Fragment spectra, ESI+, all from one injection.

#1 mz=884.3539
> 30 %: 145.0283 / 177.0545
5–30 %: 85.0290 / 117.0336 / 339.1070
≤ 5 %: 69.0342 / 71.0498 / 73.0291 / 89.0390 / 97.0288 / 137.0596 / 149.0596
Unknown. Energy setting: 27.5.

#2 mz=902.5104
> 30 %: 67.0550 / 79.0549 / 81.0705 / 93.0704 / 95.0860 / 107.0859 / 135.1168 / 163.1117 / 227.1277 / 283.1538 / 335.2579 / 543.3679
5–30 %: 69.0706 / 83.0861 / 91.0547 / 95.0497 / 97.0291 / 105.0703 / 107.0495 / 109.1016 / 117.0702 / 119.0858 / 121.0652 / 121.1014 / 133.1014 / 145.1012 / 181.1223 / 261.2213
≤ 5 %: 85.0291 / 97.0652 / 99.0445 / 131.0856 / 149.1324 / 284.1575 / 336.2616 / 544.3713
Ion C45H76NO17+, likely [M+NH4]+ of C45H72O17; structure open. Estimated probability 0.93. Energy setting: 27.5.

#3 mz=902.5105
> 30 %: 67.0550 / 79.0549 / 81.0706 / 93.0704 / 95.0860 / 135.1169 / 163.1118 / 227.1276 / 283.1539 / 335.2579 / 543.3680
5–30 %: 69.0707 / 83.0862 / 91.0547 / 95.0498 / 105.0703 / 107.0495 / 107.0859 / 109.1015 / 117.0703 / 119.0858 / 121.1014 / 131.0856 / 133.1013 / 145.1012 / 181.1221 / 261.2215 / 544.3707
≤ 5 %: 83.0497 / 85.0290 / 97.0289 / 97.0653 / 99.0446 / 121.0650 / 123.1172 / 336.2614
Fragments: 543.3680 C33H51O6+, 335.2579 C21H35O3+, 283.1539 C15H23O5+, 227.1276 C12H19O4+. Ion C45H76NO17+, likely [M+NH4]+ of C45H72O17; structure open. Estimated probability 0.93. Energy setting: 27.5.

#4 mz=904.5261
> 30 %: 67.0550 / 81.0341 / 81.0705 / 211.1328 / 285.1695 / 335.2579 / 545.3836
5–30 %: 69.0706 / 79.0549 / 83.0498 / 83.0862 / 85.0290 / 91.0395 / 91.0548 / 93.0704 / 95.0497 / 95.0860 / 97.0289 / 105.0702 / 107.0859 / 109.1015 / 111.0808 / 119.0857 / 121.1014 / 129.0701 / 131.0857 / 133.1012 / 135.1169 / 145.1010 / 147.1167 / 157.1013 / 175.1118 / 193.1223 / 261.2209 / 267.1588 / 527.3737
Fragments: 545.3836 C33H53O6+, 335.2579 C21H35O3+, 285.1695 C15H25O5+, 81.0705 C6H9+. Ion C45H78NO17+, likely [M+NH4]+ of C45H74O17; structure open. Estimated probability 0.97. Energy setting: 27.5.

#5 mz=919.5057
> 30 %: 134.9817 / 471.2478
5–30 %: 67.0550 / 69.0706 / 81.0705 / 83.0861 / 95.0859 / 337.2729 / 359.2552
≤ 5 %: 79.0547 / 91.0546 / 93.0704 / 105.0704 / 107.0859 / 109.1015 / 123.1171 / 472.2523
Assigned ions: 471.2478 C22H41NaO7P+, 134.9817 CH5NaO4P+, 81.0705 C6H9+. Composition C44H82NaO14P2+; not identified further. Estimated probability 0.91. Energy setting: 27.5.

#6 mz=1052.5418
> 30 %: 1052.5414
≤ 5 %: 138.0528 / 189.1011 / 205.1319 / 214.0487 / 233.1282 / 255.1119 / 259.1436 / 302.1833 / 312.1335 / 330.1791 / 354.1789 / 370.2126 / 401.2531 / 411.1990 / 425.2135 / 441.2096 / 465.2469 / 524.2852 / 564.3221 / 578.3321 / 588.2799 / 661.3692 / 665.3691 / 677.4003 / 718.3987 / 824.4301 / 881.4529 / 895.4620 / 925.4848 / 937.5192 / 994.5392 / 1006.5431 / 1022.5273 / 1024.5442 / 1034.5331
Unassigned. Energy setting: 27.5.

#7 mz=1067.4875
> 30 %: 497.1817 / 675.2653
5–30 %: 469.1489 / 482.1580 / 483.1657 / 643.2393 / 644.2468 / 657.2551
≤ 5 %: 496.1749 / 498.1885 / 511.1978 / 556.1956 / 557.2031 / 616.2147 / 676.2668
No confident match or formula. Energy setting: 27.5.

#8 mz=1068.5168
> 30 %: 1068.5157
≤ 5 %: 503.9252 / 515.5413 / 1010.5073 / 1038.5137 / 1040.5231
Unknown. Energy setting: 27.5.

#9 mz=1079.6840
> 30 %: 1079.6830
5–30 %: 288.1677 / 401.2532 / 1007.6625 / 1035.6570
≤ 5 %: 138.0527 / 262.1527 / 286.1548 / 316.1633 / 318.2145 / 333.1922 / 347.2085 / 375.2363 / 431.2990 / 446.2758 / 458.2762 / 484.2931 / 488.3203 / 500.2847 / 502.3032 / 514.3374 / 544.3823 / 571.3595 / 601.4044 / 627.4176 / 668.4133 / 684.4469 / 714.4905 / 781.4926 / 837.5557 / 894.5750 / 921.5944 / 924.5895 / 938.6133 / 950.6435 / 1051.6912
No confident match or formula. Energy setting: 27.5.

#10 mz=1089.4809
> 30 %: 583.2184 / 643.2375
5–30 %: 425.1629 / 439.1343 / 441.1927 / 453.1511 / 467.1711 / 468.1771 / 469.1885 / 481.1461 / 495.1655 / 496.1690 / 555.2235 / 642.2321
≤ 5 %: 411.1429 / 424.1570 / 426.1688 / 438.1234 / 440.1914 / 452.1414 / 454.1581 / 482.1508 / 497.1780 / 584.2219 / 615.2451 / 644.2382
No annotation. Energy setting: 27.5.

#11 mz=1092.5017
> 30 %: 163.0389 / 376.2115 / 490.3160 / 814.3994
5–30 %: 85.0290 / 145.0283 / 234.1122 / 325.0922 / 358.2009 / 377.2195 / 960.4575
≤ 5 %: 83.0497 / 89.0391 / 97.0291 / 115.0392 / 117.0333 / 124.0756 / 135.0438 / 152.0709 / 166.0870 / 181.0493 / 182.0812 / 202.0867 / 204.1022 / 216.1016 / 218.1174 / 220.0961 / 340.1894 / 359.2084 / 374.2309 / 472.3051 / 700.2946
No annotation. Energy setting: 27.5.

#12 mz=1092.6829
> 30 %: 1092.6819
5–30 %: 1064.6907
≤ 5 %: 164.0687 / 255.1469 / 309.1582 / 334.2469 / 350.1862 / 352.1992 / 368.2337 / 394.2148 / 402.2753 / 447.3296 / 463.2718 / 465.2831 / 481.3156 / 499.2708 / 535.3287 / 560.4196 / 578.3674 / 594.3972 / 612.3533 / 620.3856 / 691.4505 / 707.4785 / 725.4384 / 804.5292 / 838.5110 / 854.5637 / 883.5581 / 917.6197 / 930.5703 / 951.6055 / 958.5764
Unassigned. Energy setting: 27.5.

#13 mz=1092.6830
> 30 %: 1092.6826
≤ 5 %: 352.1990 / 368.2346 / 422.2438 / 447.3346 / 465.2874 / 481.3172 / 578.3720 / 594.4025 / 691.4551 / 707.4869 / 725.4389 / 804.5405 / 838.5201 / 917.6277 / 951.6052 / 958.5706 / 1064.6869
Unknown. Energy setting: 27.5.

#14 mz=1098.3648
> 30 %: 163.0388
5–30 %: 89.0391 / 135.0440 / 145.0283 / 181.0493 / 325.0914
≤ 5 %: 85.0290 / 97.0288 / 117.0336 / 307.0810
No annotation. Energy setting: 27.5.

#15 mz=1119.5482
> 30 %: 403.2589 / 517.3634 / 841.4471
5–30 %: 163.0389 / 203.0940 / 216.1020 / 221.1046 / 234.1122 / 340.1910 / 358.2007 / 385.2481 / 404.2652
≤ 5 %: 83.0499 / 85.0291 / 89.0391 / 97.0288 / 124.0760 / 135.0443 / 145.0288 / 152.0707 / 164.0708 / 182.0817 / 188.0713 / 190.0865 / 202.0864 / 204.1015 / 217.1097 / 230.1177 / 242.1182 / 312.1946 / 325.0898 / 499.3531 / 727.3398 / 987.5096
No confident match or formula. Energy setting: 27.5.

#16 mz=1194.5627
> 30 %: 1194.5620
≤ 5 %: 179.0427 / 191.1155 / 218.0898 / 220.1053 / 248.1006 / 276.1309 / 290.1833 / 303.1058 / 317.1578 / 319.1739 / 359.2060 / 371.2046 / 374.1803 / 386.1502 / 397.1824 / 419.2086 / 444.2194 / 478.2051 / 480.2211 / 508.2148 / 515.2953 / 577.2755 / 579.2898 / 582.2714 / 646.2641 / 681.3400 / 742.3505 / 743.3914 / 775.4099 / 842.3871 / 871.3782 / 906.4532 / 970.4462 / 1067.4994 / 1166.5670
Unassigned. Energy setting: 27.5.

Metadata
Organism listed for the study: Leonurus japonicus
MS platform: Q Exactive
Dataset: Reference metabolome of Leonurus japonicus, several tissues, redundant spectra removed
